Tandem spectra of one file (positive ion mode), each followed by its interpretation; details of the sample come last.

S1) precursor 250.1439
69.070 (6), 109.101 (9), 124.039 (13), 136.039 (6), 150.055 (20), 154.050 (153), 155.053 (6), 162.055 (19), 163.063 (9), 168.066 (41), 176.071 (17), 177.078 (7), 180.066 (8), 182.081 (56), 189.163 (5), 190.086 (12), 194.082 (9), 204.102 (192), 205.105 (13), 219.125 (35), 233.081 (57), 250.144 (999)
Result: Peaks explained: 204.102 C12H14NO2+, 182.081 C9H12NO3+, 168.066 C8H10NO3+, 162.055 C9H8NO2+, 154.050 C7H8NO3+, 150.055 C8H8NO2+. Ion formula C14H20NO3+; adduct and structure open. Estimated probability 1.00. Elutes at 4.4 min.

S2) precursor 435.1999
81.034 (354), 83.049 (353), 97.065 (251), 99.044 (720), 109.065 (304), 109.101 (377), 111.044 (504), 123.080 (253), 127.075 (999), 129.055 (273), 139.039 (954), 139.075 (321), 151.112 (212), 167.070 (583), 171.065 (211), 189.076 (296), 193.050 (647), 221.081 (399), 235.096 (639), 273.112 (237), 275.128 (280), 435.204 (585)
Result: Ion C23H31O8+, likely [M+H]+ of C23H30O8; structure open. Estimated probability 0.93. Elutes at 4.3 min.

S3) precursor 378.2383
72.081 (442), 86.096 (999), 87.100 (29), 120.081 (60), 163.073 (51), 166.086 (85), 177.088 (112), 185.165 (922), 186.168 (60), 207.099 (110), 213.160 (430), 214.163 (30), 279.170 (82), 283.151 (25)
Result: Peaks explained: 185.165 C10H21N2O+, 86.096 C5H12N+. Ion C20H32N3O4+, likely [M+H]+ of C20H31N3O4; structure open. Estimated probability 0.98. Elutes at 4.1 min.
Possible structures for C20H31N3O4 [M+H]+ (probability): Ile-Val-Phe, CCC(C)C(N)C(=O)NC(C(=O)NC(Cc1ccccc1)C(=O)O)C(C)C 44%; Leu-Val-Phe, CC(C)CC(N)C(=O)NC(C(=O)NC(Cc1ccccc1)C(=O)O)C(C)C 4%; Val-Ile-Phe, CCC(C)C(NC(=O)C(N)C(C)C)C(=O)NC(Cc1ccccc1)C(=O)O 3%; not listed 49%

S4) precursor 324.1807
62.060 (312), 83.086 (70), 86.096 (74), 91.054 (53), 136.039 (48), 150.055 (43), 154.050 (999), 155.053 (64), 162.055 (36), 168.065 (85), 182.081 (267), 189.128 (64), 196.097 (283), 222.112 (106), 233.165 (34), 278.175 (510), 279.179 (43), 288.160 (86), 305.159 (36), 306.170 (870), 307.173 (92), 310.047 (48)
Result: Ion C17H26NO5+, likely [M+H]+ of C17H25NO5; structure open. Estimated probability 0.97. Elutes at 4.2 min.

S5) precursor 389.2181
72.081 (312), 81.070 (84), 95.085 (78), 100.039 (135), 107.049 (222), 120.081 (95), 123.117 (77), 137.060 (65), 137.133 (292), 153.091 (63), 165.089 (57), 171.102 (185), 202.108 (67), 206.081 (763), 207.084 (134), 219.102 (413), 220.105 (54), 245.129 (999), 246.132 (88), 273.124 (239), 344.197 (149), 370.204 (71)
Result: Ion C20H29N4O4+; neutral C20H28N4O4, RDBE 9; structure open. Elutes at 4.3 min.

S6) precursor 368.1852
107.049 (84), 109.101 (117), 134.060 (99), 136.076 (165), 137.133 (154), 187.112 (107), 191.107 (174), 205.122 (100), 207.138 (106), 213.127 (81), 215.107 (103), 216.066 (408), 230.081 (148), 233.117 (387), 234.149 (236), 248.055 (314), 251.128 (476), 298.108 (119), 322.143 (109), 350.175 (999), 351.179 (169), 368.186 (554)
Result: Fragment formulas: 350.175 C22H24NO3+, 251.128 C14H19O4+. Ion formula C22H26NO4+; adduct and structure open. May be an in-source fragment. Estimated probability 1.00. Elutes at 4.4 min.

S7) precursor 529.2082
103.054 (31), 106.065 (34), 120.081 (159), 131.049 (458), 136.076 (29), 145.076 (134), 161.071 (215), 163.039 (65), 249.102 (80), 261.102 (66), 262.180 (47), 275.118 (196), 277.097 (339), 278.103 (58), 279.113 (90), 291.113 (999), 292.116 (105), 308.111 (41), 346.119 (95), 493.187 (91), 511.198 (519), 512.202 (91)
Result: Fragment formulas: 511.198 C29H27N4O5+, 291.113 C18H15N2O2+, 131.049 C9H7O+. Ion C29H29N4O6+, likely [M+H]+ of C29H28N4O6; structure open. Class: Carboxylic acids and derivatives. Estimated probability 0.94. Elutes at 4.0 min.

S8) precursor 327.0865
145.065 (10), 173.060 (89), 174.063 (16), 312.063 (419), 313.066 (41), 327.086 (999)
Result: Ion C18H15O6+, likely [M+H]+ of C18H14O6; structure open. Estimated probability 0.92. Elutes at 4.3 min.

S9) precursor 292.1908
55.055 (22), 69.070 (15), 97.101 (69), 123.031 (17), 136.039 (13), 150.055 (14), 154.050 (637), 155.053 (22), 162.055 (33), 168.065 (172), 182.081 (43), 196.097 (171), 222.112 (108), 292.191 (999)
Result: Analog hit: 2-hydroxy-6,6a,8,10-tetramethyl-6,7,8,9,10,10a-hexahydroisochromeno[4,3-c]pyridin-1-one | CC1CC(C)C2c3c(ccn(O)c3=O)OC(C)C2(C)C1 | [M+H]+ | delta +14.0157 | +CH2. Likely C17H25NO3, observed as [M+H]+. Most simply one more CH2 (methylated form or homolog), position undetermined. The scaffold is a hypothesis. Elutes at 4.3 min.

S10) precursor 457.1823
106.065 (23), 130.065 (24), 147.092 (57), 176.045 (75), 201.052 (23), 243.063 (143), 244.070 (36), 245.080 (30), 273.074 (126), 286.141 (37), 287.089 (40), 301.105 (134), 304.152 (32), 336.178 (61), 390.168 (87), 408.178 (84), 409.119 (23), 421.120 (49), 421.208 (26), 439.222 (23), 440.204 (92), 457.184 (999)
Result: Ion C23H30NaO8+, likely [M+Na]+ of C23H30O8; structure open. Estimated probability 0.93. Elutes at 4.3 min.

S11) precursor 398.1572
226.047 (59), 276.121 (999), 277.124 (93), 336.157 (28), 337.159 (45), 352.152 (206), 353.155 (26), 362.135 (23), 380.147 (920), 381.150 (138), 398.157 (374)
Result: Ion C20H25NNaO6+, likely [M+Na]+ of C20H25NO6; structure open. Estimated probability 0.99. Elutes at 4.0 min.

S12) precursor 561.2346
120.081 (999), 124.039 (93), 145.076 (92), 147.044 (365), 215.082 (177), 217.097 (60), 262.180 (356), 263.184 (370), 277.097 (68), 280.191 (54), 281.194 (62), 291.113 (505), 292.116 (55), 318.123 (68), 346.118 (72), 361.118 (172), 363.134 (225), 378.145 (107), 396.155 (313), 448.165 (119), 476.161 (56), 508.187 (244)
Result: Ion formula C30H33N4O7+; adduct and structure open. Class: Carboxylic acids and derivatives. Estimated probability 0.95. Elutes at 4.1 min.

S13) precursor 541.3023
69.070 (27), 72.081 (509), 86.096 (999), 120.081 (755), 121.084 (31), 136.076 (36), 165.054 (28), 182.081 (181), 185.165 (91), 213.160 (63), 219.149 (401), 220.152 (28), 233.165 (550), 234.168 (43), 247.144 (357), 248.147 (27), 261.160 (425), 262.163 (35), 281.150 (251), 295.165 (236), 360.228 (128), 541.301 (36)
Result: Ion C29H41N4O6+, likely [M+H]+ of C29H40N4O6; structure open. Estimated probability 1.00. Elutes at 4.3 min.
Possible structures for C29H40N4O6 [M+H]+ (probability): CCC(C)C(N)C(=O)NC(Cc1ccccc1)C(=O)NC(C(=O)NC(Cc1ccc(O)cc1)C(=O)O)C(C)C (in silico) 17%; not listed 83%

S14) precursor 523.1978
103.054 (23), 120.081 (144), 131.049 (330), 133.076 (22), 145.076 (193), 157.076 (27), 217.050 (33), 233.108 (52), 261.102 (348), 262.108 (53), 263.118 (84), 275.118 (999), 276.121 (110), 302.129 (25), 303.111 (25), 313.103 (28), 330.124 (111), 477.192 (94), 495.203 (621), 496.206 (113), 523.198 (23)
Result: Ion C30H27N4O5+, likely [M+H]+ of C30H26N4O5; structure open. Estimated probability 0.92. Elutes at 4.3 min.

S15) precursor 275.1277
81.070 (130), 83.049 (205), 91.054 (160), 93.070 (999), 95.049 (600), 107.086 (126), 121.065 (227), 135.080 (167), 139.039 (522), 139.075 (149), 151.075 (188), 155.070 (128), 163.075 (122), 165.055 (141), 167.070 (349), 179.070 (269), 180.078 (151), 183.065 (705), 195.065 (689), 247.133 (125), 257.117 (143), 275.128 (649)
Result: Peaks explained: 195.065 C10H11O4+, 183.065 C9H11O4+, 93.070 C7H9+. Ion formula C16H19O4+; adduct and structure open. Estimated probability 0.99. Elutes at 4.3 min.

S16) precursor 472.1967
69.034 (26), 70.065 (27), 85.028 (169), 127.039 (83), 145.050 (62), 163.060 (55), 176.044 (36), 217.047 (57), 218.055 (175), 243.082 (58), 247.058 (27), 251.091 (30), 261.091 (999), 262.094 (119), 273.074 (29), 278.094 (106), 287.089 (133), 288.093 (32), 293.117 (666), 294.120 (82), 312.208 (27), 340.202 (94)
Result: Fragment formulas: 293.117 C19H17O3+, 261.091 C18H13O2+, 85.028 C4H5O2+. Ion C25H30NO8+, likely [M+NH4]+ of C25H26O8; structure open. Estimated probability 0.96. Elutes at 4.1 min.
Possible structures for C25H26O8 [M+NH4]+ (probability): Methyl-terfestatin A, COc1c(OC2OC(CO)C(O)C(O)C2O)c(-c2ccccc2)cc(O)c1-c1ccccc1 10%; COc1c(-c2ccccc2)cc(OC2OC(CO)C(O)C(O)C2O)c(-c2ccccc2)c1O (in silico) 3%; not listed 87%

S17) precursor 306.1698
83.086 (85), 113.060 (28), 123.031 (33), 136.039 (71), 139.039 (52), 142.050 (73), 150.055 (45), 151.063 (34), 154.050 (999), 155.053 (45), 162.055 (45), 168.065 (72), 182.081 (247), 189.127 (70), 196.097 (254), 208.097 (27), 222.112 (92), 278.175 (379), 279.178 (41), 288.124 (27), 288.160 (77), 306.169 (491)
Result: Ion formula C17H24NO4+; adduct and structure open. Estimated probability 1.00. Elutes at 4.2 min.

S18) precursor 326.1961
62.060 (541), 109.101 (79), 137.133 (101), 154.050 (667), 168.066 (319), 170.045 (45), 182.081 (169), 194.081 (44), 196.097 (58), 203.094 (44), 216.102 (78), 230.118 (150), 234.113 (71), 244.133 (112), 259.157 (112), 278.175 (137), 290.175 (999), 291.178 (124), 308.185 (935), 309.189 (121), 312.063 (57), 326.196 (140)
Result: Assigned ions: 308.185 C17H26NO4+, 290.175 C17H24NO3+, 154.050 C7H8NO3+, 62.060 C2H8NO+. Ion formula C17H28NO5+; adduct and structure open. Estimated probability 1.00. Elutes at 4.0 min.

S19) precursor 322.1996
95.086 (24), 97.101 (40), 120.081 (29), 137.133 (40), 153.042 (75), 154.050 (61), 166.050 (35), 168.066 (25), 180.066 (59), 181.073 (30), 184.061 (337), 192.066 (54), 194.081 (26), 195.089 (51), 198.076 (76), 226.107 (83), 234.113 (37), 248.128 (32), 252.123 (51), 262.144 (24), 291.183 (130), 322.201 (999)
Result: Fragments: 226.107 C11H16NO4+, 198.076 C9H12NO4+, 192.066 C10H10NO3+, 184.061 C8H10NO4+, 180.066 C9H10NO3+, 154.050 C7H8NO3+. Ion C18H28NO4+, likely [M+H]+ of C18H27NO4; structure open. Estimated probability 0.98. Elutes at 4.4 min.

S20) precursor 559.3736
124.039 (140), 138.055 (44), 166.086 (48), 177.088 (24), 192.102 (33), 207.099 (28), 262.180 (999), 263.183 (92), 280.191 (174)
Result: Ion formula C32H51N2O6+; adduct and structure open. Estimated probability 0.99. Elutes at 4.0 min.

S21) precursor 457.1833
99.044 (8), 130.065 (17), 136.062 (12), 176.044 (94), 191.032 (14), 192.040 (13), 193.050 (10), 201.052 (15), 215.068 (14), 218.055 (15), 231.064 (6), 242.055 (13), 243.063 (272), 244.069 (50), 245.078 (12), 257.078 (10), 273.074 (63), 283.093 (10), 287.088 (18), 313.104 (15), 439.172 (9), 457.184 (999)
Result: Ion C23H30NaO8+, likely [M+Na]+ of C23H30O8; structure open. Estimated probability 0.99. Elutes at 4.0 min.

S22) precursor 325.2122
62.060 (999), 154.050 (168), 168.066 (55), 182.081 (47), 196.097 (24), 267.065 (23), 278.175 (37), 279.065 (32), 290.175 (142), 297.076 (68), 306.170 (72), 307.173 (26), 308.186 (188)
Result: Ion formula C17H29N2O4+; adduct and structure open. Estimated probability 0.98. Elutes at 4.1 min.

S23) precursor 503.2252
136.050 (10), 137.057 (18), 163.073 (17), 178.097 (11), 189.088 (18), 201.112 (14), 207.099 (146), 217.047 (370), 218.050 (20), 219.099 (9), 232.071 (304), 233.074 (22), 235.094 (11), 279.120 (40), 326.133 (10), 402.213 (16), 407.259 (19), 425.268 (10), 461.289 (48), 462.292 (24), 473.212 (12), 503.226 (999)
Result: Peaks explained: 217.047 C10H10NaO4+, 207.099 C10H16NaO3+. Ion C25H36NaO9+, likely [M+Na]+ of C25H36O9; structure open. Estimated probability 0.98. Elutes at 4.3 min.

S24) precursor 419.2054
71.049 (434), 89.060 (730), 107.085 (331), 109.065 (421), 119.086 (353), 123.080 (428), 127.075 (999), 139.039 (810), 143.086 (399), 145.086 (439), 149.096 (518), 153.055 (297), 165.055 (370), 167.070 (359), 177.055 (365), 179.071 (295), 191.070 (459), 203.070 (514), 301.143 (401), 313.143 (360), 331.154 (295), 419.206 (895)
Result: Fragment formulas: 203.070 C12H11O3+, 191.070 C11H11O3+, 149.096 C10H13O+, 139.039 C7H7O3+, 127.075 C7H11O2+, 89.060 C4H9O2+. Ion C23H31O7+, likely [M+H]+ of C23H30O7; structure open. Estimated probability 0.82. Elutes at 4.2 min.

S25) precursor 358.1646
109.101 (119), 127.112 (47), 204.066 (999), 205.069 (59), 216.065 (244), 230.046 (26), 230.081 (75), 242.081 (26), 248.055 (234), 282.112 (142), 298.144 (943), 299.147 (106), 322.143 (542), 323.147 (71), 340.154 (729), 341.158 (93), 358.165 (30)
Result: Main product ions: 340.154 C20H22NO4+, 322.143 C20H20NO3+, 298.144 C18H20NO3+, 204.066 C11H10NO3+. Ion formula C20H24NO5+; adduct and structure open. Estimated probability 1.00. Elutes at 4.0 min.

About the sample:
Study organism: Alternaria
Instrument: Q Exactive
Time: 3 weeks
Material: fungal culture extract
Method: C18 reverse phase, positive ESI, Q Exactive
Extract: ethyl acetate
Project: Chemical and Genetic Fungal Diversity
